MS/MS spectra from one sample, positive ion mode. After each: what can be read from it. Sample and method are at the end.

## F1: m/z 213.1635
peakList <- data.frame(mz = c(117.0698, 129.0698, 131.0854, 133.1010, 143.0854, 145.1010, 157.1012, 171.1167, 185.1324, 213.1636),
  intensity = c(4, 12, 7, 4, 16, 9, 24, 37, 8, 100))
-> Ion formula C16H21+; adduct and structure open. It comes off at 317 s.
Fragment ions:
  117.0698 C9H9+
  129.0698 C10H9+
  131.0854 C10H11+
  143.0854 C11H11+
  145.1010 C11H13+
  157.1012 C12H13+
  171.1167 C13H15+
  185.1324 C14H17+
  213.1636 precursor

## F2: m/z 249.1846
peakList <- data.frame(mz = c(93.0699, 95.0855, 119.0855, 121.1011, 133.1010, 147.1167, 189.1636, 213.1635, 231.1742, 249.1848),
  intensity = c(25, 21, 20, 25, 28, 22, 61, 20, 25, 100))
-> Ion formula C16H25O2+; adduct and structure open. Possibly formed in the source. It comes off at 317 s.
Fragment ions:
  93.0699 C7H9+
  95.0855 C7H11+
  119.0855 C9H11+
  147.1167 C11H15+
  189.1636 C14H21+
  213.1635 C16H21+
  231.1742 C16H23O+
  249.1848 precursor

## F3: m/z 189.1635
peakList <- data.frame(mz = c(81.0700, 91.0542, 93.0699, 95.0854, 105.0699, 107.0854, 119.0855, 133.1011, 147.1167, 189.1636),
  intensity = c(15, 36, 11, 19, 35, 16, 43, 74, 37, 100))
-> Ion formula C14H21+; adduct and structure open. It comes off at 318 s.
Fragment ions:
  81.0700 C6H9+
  91.0542 C7H7+
  93.0699 C7H9+
  95.0854 C7H11+
  105.0699 C8H9+
  107.0854 C8H11+
  119.0855 C9H11+
  147.1167 C11H15+
  189.1636 precursor

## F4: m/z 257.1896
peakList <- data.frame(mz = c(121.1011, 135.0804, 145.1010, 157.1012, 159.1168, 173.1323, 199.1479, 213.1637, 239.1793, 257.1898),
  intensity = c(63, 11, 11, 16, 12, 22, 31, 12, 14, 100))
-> Ion formula C18H25O+; adduct and structure open. Likely class: Prenol lipids. It comes off at 318 s.
Fragment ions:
  135.0804 C9H11O+
  145.1010 C11H13+
  157.1012 C12H13+
  159.1168 C12H15+
  173.1323 C13H17+
  199.1479 C15H19+
  213.1637 C16H21+
  239.1793 C18H23+
  257.1898 precursor

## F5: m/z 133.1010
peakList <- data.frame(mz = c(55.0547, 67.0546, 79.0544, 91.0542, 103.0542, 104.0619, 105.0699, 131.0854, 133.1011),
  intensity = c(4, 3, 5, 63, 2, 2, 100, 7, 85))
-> Ion formula C10H13+; adduct and structure open. It comes off at 321 s.
Fragment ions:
  79.0544 C6H7+
  91.0542 C7H7+
  105.0699 C8H9+

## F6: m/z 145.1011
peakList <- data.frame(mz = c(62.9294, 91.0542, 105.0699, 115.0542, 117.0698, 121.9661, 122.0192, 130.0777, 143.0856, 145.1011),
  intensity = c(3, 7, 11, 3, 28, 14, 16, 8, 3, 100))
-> Ion formula C11H13+; adduct and structure open. It comes off at 322 s.
Fragment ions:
  91.0542 C7H7+
  105.0699 C8H9+
  115.0542 C9H7+
  117.0698 C9H9+
  130.0777 C10H10+•
  145.1011 precursor
Structure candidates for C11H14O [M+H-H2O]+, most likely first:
  4-methyl-1,2,3,4-tetrahydronaphthalen-1-ol, CC1CCC(O)c2ccccc21 (0.07)
  1-methyl-3,4-dihydro-2H-naphthalen-1-ol, CC1(O)CCCc2ccccc21 (0.07)
  2,2-dimethyl-1,3-dihydroinden-1-ol, CC1(C)Cc2ccccc2C1O (0.03)
  something else (0.83)

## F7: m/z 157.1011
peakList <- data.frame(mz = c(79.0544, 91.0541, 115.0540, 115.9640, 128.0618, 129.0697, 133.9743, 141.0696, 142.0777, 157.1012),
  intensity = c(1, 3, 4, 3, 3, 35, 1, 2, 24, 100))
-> Ion formula C12H13+; adduct and structure open. It comes off at 323 s.
Fragment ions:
  91.0541 C7H7+
  115.0540 C9H7+
  129.0697 C10H9+
  141.0696 C11H9+
  142.0777 C11H10+•
  157.1012 precursor

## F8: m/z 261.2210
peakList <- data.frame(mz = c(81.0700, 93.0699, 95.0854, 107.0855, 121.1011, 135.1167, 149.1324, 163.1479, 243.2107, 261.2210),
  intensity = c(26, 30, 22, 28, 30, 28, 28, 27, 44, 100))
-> Ion formula C18H29O+; adduct and structure open. It comes off at 324 s.
Fragment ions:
  81.0700 C6H9+
  93.0699 C7H9+
  95.0854 C7H11+
  107.0855 C8H11+
  135.1167 C10H15+
  149.1324 C11H17+
  163.1479 C12H19+
  243.2107 C18H27+
  261.2210 precursor

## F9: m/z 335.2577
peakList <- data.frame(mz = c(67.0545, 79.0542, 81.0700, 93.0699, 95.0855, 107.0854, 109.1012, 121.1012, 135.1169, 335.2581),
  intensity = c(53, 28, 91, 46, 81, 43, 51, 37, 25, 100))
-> Ion formula C21H35O3+; adduct and structure open. It comes off at 325 s.
Fragment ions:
  67.0545 C5H7+
  79.0542 C6H7+
  81.0700 C6H9+
  93.0699 C7H9+
  95.0855 C7H11+
  107.0854 C8H11+
  109.1012 C8H13+
  135.1169 C10H15+
  335.2581 precursor

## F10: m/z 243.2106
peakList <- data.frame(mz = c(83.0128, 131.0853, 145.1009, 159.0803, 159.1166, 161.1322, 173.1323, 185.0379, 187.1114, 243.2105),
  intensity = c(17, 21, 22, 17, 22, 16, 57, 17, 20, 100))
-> Ion formula C18H27+; adduct and structure open. It comes off at 326 s.
Fragment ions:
  131.0853 C10H11+
  145.1009 C11H13+
  159.1166 C12H15+
  161.1322 C12H17+
  173.1323 C13H17+
  243.2105 precursor

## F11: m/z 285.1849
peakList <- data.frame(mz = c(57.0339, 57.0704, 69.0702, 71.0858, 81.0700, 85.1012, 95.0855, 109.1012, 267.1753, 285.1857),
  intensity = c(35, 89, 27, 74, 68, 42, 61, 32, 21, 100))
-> Ion formula C19H25O2+; adduct and structure open. It comes off at 326 s.
Fragment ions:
  57.0339 C3H5O+
  57.0704 C4H9+
  69.0702 C5H9+
  71.0858 C5H11+
  81.0700 C6H9+
  85.1012 C6H13+
  95.0855 C7H11+
  109.1012 C8H13+
  285.1857 precursor

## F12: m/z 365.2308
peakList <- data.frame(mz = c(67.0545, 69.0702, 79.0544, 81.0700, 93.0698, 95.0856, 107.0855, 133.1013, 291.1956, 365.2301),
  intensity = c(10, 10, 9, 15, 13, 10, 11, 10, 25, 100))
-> Ion formula C21H33O5+; adduct and structure open. It comes off at 327 s.
Fragment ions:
  67.0545 C5H7+
  69.0702 C5H9+
  79.0544 C6H7+
  81.0700 C6H9+
  93.0698 C7H9+
  95.0856 C7H11+
  107.0855 C8H11+
  291.1956 C18H27O3+
  365.2301 precursor

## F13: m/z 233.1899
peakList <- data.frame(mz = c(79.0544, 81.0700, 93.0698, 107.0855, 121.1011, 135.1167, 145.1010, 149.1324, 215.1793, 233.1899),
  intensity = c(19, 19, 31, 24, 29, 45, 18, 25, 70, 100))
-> Ion formula C16H25O+; adduct and structure open. It comes off at 327 s.
Fragment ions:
  79.0544 C6H7+
  81.0700 C6H9+
  93.0698 C7H9+
  107.0855 C8H11+
  135.1167 C10H15+
  145.1010 C11H13+
  149.1324 C11H17+
  215.1793 C16H23+
  233.1899 precursor

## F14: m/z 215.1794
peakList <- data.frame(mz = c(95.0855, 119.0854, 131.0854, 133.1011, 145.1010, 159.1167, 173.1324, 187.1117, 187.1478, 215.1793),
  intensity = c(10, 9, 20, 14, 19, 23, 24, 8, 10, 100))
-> Ion formula C16H23+; adduct and structure open. It comes off at 327 s.
Fragment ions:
  95.0855 C7H11+
  119.0854 C9H11+
  131.0854 C10H11+
  145.1010 C11H13+
  159.1167 C12H15+
  173.1324 C13H17+
  187.1478 C14H19+
  215.1793 precursor

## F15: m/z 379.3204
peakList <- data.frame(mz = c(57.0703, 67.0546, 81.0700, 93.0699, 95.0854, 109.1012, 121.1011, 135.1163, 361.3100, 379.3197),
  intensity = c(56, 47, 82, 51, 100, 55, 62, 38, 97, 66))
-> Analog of FA 18:3;O; mass difference +84.0939, +C6H12. 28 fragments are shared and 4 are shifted. Formula C24H42O3, [M+H]+. Probably C6H12 more (longer chain); the site is not known. Treat the relationship as a lead only. It comes off at 330 s.
Fragment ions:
  57.0703 C4H9+
  67.0546 C5H7+
  81.0700 C6H9+
  93.0699 C7H9+
  95.0854 C7H11+
  109.1012 C8H13+
  135.1163 C10H15+
  361.3100 C24H41O2+
  379.3197 precursor

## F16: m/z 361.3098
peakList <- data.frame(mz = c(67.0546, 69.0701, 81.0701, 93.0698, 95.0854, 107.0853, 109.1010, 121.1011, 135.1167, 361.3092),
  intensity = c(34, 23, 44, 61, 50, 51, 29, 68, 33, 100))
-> Ion formula C24H41O2+; adduct and structure open. May be an in-source fragment of F15. It comes off at 331 s.
Fragment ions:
  67.0546 C5H7+
  69.0701 C5H9+
  81.0701 C6H9+
  93.0698 C7H9+
  95.0854 C7H11+
  107.0853 C8H11+
  109.1010 C8H13+
  135.1167 C10H15+
  361.3092 precursor

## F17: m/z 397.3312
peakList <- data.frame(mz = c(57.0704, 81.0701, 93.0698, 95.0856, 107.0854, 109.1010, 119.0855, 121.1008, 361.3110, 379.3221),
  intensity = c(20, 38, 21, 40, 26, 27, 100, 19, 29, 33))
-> Ion formula C24H45O4+; adduct and structure open. It comes off at 332 s.
Fragment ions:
  57.0704 C4H9+
  81.0701 C6H9+
  93.0698 C7H9+
  95.0856 C7H11+
  107.0854 C8H11+
  109.1010 C8H13+
  119.0855 C9H11+
  361.3110 C24H41O2+
Structure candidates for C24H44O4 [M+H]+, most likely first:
  2-[(2S,4R)-2,4-dihydroxynonadecyl]-2,3-dihydropyran-6-one, CCCCCCCCCCCCCCCC(O)CC(O)CC1CC=CC(=O)O1 (0.07)
  something else (0.93)

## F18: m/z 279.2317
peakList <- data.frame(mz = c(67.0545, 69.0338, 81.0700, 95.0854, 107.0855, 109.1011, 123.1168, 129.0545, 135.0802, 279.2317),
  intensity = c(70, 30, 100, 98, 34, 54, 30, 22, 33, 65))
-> Ion formula C18H31O2+; adduct and structure open. Likely class: Fatty Acyls. It comes off at 334 s.
Fragment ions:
  67.0545 C5H7+
  69.0338 C4H5O+
  81.0700 C6H9+
  95.0854 C7H11+
  107.0855 C8H11+
  109.1011 C8H13+
  123.1168 C9H15+
  135.0802 C9H11O+
  279.2317 precursor

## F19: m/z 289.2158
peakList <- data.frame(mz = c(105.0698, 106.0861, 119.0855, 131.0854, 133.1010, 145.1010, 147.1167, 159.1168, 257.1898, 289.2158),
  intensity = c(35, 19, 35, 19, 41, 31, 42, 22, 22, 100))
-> Ion formula C19H29O2+; adduct and structure open. It comes off at 334 s.
Fragment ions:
  105.0698 C8H9+
  119.0855 C9H11+
  131.0854 C10H11+
  145.1010 C11H13+
  147.1167 C11H15+
  159.1168 C12H15+
  257.1898 C18H25O+
  289.2158 precursor

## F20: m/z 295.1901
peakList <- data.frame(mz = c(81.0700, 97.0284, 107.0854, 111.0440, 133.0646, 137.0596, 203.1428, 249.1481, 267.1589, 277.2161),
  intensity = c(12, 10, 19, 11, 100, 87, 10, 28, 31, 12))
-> Ion formula C17H27O4+; adduct and structure open. It comes off at 335 s.
Fragment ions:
  81.0700 C6H9+
  97.0284 C5H5O2+
  107.0854 C8H11+
  111.0440 C6H7O2+
  133.0646 C9H9O+
  137.0596 C8H9O2+
  203.1428 C14H19O+
  249.1481 C15H21O3+
  267.1589 C15H23O4+

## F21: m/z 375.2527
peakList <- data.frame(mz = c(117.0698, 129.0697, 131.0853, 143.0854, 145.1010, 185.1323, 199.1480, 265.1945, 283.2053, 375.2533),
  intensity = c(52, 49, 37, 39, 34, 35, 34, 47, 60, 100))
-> Ion formula C23H35O4+; adduct and structure open. It comes off at 338 s.
Fragment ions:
  117.0698 C9H9+
  129.0697 C10H9+
  131.0853 C10H11+
  143.0854 C11H11+
  145.1010 C11H13+
  185.1323 C14H17+
  199.1480 C15H19+
  265.1945 C20H25+
  283.2053 C20H27O+
  375.2533 precursor

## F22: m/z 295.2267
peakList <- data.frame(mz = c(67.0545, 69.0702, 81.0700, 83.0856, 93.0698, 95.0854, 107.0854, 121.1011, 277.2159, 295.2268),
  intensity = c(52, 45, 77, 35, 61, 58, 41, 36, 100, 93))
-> Ion formula C18H31O3+; adduct and structure open. It comes off at 338 s.
Fragment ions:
  67.0545 C5H7+
  69.0702 C5H9+
  81.0700 C6H9+
  83.0856 C6H11+
  93.0698 C7H9+
  95.0854 C7H11+
  107.0854 C8H11+
  277.2159 C18H29O2+
  295.2268 precursor

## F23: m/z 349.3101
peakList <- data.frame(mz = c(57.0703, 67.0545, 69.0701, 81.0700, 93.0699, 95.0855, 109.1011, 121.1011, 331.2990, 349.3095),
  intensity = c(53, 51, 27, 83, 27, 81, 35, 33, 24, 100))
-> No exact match. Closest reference: FA 20:2;O ([M+H-H2O]+ 307.2632), shifted by +42.0470 (+C3H6). 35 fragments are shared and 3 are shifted. That gives C23H41O2+. Most simply C3H6 more (longer chain), position undetermined. The formula is firmer than the structure. It comes off at 338 s.
Fragment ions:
  57.0703 C4H9+
  67.0545 C5H7+
  69.0701 C5H9+
  81.0700 C6H9+
  93.0699 C7H9+
  95.0855 C7H11+
  109.1011 C8H13+
  331.2990 C23H39O+
  349.3095 precursor

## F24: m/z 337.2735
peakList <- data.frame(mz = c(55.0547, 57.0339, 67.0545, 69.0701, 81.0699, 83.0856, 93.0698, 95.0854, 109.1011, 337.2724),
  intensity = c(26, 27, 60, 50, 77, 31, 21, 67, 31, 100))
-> Ion formula C21H37O3+; adduct and structure open. It comes off at 340 s.
Fragment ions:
  55.0547 C4H7+
  57.0339 C3H5O+
  67.0545 C5H7+
  69.0701 C5H9+
  81.0699 C6H9+
  83.0856 C6H11+
  93.0698 C7H9+
  95.0854 C7H11+
  109.1011 C8H13+
  337.2724 precursor

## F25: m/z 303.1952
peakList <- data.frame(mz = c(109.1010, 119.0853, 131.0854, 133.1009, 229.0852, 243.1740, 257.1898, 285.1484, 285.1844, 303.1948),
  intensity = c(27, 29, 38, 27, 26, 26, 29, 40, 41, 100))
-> Ion formula C19H27O3+; adduct and structure open. It comes off at 342 s.
Fragment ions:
  109.1010 C8H13+
  119.0853 C9H11+
  131.0854 C10H11+
  243.1740 C17H23O+
  257.1898 C18H25O+
  285.1844 C19H25O2+
  303.1948 precursor

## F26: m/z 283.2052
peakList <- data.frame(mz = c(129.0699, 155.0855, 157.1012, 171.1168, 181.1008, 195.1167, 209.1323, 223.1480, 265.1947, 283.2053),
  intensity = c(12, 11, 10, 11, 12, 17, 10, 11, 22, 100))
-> Ion formula C20H27O+; adduct and structure open. It comes off at 343 s.
Fragment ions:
  129.0699 C10H9+
  155.0855 C12H11+
  157.1012 C12H13+
  171.1168 C13H15+
  181.1008 C14H13+
  195.1167 C15H15+
  209.1323 C16H17+
  223.1480 C17H19+
  265.1947 C20H25+
  283.2053 precursor

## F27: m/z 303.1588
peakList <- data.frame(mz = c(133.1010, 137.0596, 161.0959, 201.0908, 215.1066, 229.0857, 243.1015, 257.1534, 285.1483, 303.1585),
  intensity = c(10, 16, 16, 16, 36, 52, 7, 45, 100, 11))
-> Likely formula C18H22O4 ([M+H]+, ion C18H23O4+). It comes off at 344 s.
Fragment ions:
  137.0596 C8H9O2+
  161.0959 C11H13O+
  201.0908 C13H13O2+
  215.1066 C14H15O2+
  229.0857 C14H13O3+
  243.1015 C15H15O3+
  257.1534 C17H21O2+
  285.1483 C18H21O3+
  303.1585 precursor
Structure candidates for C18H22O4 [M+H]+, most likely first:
  Delta9-tetrahydrocannabiorcolic acid B, CC1=CC2c3c(O)cc(C)c(C(=O)O)c3OC(C)(C)C2CC1 (0.06)
  COc1cc(C)cc2c1C1CC(C(=O)O)=CCC1C(C)(C)O2 (0.05)
  something else (0.89)

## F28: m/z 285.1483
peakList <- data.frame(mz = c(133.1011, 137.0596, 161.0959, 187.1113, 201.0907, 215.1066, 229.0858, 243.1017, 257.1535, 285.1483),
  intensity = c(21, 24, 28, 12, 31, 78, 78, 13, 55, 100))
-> Ion formula C18H21O3+; adduct and structure open. It comes off at 344 s.
Fragment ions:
  137.0596 C8H9O2+
  161.0959 C11H13O+
  187.1113 C13H15O+
  201.0907 C13H13O2+
  215.1066 C14H15O2+
  229.0858 C14H13O3+
  243.1017 C15H15O3+
  257.1535 C17H21O2+
  285.1483 precursor

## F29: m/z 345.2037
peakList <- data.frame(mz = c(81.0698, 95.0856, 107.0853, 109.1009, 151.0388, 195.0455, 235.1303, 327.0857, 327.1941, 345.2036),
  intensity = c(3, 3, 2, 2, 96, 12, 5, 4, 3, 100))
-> Ion formula C19H30NaO4+; adduct and structure open. This ion alone may not settle the call. It comes off at 345 s.
Fragment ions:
  151.0388 C8H7O3+
  235.1303 C12H20NaO3+
  345.2036 precursor

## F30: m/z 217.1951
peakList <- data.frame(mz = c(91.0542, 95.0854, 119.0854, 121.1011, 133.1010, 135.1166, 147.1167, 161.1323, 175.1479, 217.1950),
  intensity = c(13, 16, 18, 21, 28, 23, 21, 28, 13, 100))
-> Ion formula C16H25+; adduct and structure open. It comes off at 346 s.
Fragment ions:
  91.0542 C7H7+
  95.0854 C7H11+
  119.0854 C9H11+
  135.1166 C10H15+
  147.1167 C11H15+
  161.1323 C12H17+
  175.1479 C13H19+
  217.1950 precursor

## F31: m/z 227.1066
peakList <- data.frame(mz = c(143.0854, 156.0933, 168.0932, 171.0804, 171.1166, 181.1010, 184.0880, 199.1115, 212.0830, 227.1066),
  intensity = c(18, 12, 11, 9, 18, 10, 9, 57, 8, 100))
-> Ion formula C15H15O2+; adduct and structure open. It comes off at 346 s.
Fragment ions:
  143.0854 C11H11+
  156.0933 C12H12+•
  168.0932 C13H12+•
  171.0804 C12H11O+
  171.1166 C13H15+
  181.1010 C14H13+
  184.0880 C13H12O+•
  199.1115 C14H15O+
  212.0830 C14H12O2+•
  227.1066 precursor

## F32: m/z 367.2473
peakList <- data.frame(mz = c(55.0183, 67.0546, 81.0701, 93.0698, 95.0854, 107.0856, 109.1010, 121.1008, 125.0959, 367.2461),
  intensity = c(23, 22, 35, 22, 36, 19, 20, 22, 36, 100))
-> Ion formula C21H35O5+; adduct and structure open. It comes off at 347 s.
Fragment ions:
  55.0183 C3H3O+
  67.0546 C5H7+
  81.0701 C6H9+
  93.0698 C7H9+
  95.0854 C7H11+
  107.0856 C8H11+
  109.1010 C8H13+
  125.0959 C8H13O+
  367.2461 precursor

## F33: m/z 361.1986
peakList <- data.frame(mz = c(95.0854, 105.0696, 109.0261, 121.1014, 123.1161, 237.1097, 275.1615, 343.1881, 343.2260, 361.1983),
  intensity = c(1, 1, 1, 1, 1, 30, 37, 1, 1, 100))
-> Likely formula C19H30O5 ([M+Na]+, ion C19H30NaO5+). It comes off at 347 s.
Fragment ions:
  237.1097 C11H18NaO4+
  275.1615 C15H24NaO3+
  361.1983 precursor

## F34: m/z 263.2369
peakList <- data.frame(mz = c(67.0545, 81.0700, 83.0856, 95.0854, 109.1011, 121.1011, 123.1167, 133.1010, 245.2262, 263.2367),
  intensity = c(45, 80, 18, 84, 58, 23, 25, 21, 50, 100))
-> Ion formula C18H31O+; adduct and structure open. Likely class: Fatty Acyls. It comes off at 349 s.
Fragment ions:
  67.0545 C5H7+
  81.0700 C6H9+
  83.0856 C6H11+
  95.0854 C7H11+
  109.1011 C8H13+
  123.1167 C9H15+
  245.2262 C18H29+
  263.2367 precursor

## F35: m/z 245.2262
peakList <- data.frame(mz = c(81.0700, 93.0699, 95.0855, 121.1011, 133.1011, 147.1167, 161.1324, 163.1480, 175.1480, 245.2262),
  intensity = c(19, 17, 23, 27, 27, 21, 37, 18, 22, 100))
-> Ion formula C18H29+; adduct and structure open. It comes off at 350 s.
Fragment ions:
  81.0700 C6H9+
  93.0699 C7H9+
  95.0855 C7H11+
  147.1167 C11H15+
  161.1324 C12H17+
  163.1480 C12H19+
  175.1480 C13H19+
  245.2262 precursor

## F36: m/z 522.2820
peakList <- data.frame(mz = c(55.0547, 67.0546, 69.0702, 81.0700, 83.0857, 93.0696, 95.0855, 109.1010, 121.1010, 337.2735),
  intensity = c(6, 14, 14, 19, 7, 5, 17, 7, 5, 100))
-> Ion formula C24H45NO9P+; adduct and structure open. Likely class: Glycerophospholipids. It comes off at 350 s.
Fragment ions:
  55.0547 C4H7+
  67.0546 C5H7+
  69.0702 C5H9+
  81.0700 C6H9+
  83.0857 C6H11+
  93.0696 C7H9+
  95.0855 C7H11+
  109.1010 C8H13+
  337.2735 C21H37O3+

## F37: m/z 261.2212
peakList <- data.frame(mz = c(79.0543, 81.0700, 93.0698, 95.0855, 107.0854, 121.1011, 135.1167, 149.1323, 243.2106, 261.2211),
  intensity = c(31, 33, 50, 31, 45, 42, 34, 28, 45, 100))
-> Ion formula C18H29O+; adduct and structure open. Likely class: Fatty Acyls. It comes off at 352 s.
Fragment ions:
  79.0543 C6H7+
  81.0700 C6H9+
  93.0698 C7H9+
  95.0855 C7H11+
  107.0854 C8H11+
  135.1167 C10H15+
  149.1323 C11H17+
  243.2106 C18H27+
  261.2211 precursor

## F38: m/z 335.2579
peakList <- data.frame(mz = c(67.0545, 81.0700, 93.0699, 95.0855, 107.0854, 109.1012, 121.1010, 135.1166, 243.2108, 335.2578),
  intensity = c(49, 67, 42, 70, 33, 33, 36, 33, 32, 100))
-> Ion formula C21H35O3+; adduct and structure open. It comes off at 352 s.
Fragment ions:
  67.0545 C5H7+
  81.0700 C6H9+
  93.0699 C7H9+
  95.0855 C7H11+
  107.0854 C8H11+
  109.1012 C8H13+
  135.1166 C10H15+
  243.2108 C18H27+
  335.2578 precursor

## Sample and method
Source given for the study: environmental samples
MS platform: Q Exactive
Preparation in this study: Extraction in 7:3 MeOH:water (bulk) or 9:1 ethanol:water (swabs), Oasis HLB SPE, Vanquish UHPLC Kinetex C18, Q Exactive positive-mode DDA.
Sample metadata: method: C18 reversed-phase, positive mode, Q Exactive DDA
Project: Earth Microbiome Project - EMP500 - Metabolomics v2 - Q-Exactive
